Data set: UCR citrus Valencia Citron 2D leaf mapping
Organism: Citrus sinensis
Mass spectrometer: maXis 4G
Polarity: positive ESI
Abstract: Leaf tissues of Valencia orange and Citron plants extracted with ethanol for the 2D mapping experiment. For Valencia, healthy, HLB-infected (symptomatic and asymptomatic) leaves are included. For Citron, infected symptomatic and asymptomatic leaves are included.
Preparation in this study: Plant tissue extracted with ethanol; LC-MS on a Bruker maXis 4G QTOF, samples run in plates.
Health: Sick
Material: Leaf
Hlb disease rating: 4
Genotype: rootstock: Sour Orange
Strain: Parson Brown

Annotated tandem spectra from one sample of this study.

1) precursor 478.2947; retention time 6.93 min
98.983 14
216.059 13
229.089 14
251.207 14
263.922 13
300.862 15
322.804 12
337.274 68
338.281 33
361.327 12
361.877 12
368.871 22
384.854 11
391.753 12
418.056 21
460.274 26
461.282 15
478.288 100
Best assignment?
Fragments are those of a lysophosphatidylethanolamine. Mass fits LPE 18:2, C23H44NO7P, as [M+H]+. Double-bond position and branching are not determined.
Fragment ions: 478.288 = C23H45NO7P+ (precursor); 338.281 = C17H41NO3P+; 337.274 = C21H37O3+; 98.983 = H4O4P+

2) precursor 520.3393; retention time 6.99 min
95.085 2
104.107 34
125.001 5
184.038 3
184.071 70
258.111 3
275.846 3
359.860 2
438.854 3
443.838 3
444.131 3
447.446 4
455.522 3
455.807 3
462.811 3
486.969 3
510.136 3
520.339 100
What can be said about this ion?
[M+H]+ of LPC 18:2, C26H50NO7P (rule-based lipid annotation).
Fragment ions: 520.339 = C26H51NO7P+ (precursor); 125.001 = C2H6O4P+; 104.107 = C5H14NO+

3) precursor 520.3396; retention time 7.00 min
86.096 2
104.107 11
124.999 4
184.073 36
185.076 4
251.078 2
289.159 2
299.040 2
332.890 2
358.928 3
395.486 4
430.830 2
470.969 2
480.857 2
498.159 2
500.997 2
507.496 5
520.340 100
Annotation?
Lipid: LPC 18:2 (C26H50NO7P, [M+H]+).
Fragment ions: 520.340 = C26H51NO7P+ (precursor); 184.073 = C5H15NO4P+; 124.999 = C2H6O4P+; 104.107 = C5H14NO+; 86.096 = C5H12N+

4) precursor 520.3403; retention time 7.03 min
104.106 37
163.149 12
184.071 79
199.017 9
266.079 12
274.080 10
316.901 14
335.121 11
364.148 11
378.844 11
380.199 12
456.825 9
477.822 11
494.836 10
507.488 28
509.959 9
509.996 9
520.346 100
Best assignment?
Level 3: LPC 18:2 | C26H50NO7P | [M+H]+.
Fragment ions: 163.149 = C12H19+; 104.106 = C5H14NO+

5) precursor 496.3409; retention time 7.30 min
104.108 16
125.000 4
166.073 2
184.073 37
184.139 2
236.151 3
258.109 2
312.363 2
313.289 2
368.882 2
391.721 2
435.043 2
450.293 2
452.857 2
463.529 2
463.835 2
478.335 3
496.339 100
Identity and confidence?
lysophosphatidylcholine; LPC 16:0; C24H50NO7P; [M+H]+.
Fragment ions: 496.339 = C24H51NO7P+ (precursor); 313.289 = C23H37+; 312.363 = C21H46N+; 258.109 = C8H21NO6P+; 184.073 = C5H15NO4P+; 125.000 = C2H6O4P+; 104.108 = C5H14NO+

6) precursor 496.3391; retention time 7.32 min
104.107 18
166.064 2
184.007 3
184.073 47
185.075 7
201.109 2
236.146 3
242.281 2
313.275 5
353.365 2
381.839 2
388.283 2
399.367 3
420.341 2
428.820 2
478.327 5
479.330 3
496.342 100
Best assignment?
Level 3: LPC 16:0 | C24H50NO7P | [M+H]+.
Fragment ions: 496.342 = C24H51NO7P+ (precursor); 478.327 = C24H49NO6P+ (loss of H2O); 388.283 = C24H38NO3+; 313.275 = C19H37O3+; 184.073 = C5H15NO4P+; 104.107 = C5H14NO+

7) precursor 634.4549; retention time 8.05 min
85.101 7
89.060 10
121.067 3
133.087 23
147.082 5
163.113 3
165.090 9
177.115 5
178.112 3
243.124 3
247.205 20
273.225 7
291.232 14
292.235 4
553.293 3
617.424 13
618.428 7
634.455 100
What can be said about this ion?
Composition C33H64NO10+; not identified further. Class: Phenol ethers.
Fragment ions: 634.455 = C33H64NO10+ (precursor); 617.424 = C33H61O10+ (loss of NH3); 291.232 = C19H31O2+; 247.205 = C17H27O+; 243.124 = C12H19O5+; 165.090 = C10H13O2+; 163.113 = C11H15O+; 133.087 = C6H13O3+; 89.060 = C4H9O2+; 85.101 = C6H13+

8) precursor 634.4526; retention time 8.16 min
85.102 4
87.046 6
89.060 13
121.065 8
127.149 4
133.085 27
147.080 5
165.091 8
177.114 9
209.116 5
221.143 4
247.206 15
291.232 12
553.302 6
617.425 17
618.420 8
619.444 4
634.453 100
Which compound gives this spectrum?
Composition C33H64NO10+; not identified further.
Fragment ions: 634.453 = C33H64NO10+ (precursor); 618.420 = C32H60NO10+ (loss of CH4); 617.425 = C33H61O10+ (loss of NH3); 291.232 = C19H31O2+; 247.206 = C17H27O+; 209.116 = C12H17O3+; 165.091 = C10H13O2+; 147.080 = C10H11O+; 133.085 = C6H13O3+; 127.149 = C9H19+; 121.065 = C8H9O+; 89.060 = C4H9O2+; 85.102 = C6H13+

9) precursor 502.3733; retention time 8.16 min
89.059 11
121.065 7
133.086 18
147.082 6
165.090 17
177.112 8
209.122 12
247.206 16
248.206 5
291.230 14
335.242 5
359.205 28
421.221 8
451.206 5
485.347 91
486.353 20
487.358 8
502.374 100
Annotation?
Ion C27H52NO7+, likely [M+NH4]+ of C27H48O7; structure open.
Fragment ions: 502.374 = C27H52NO7+ (precursor); 485.347 = C27H49O7+ (loss of NH3); 359.205 = C18H31O7+; 335.242 = C17H35O6+; 247.206 = C17H27O+; 165.090 = C10H13O2+; 121.065 = C8H9O+
Candidates for C27H48O7 [M+NH4]+, with the chance of each: CCCCCCCCCc1ccc(OCCOCCOCCOCCOCCOCCO)cc1 (0.33); CCCCCCCCCc1ccccc1OCCOCCOCCOCCOCCOCCO (0.12); CCCCCCC(C)(C)c1ccc(OCCOCCOCCOCCOCCOCCO)cc1 (0.09); something else (0.46)

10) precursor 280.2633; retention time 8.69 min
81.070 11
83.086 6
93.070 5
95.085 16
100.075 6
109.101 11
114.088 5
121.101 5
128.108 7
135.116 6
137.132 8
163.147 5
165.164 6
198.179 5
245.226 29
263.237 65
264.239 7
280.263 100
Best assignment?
Composition C18H34NO+; not identified further.
Fragment ions: 280.263 = C18H34NO+ (precursor); 263.237 = C18H31O+ (loss of NH3); 245.226 = C18H29+ (loss of H2O + NH3); 165.164 = C12H21+; 163.147 = C12H19+; 137.132 = C10H17+; 135.116 = C10H15+; 121.101 = C9H13+; 109.101 = C8H13+; 100.075 = C5H10NO+; 95.085 = C7H11+; 93.070 = C7H9+; 83.086 = C6H11+; 81.070 = C6H9+

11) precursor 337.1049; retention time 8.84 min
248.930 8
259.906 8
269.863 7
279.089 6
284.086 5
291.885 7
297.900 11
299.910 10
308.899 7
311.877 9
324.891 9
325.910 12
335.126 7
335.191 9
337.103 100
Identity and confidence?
Unknown.

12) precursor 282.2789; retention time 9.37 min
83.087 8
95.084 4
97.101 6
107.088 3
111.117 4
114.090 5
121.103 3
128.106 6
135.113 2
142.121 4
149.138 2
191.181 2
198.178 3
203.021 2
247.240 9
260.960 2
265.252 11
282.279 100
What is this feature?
Composition C18H36NO+; not identified further. May be an in-source fragment.
Fragment ions: 282.279 = C18H36NO+ (precursor); 265.252 = C18H33O+ (loss of NH3); 247.240 = C18H31+ (loss of H2O + NH3); 128.106 = C7H14NO+; 114.090 = C6H12NO+; 111.117 = C8H15+; 97.101 = C7H13+; 95.084 = C7H11+; 83.087 = C6H11+
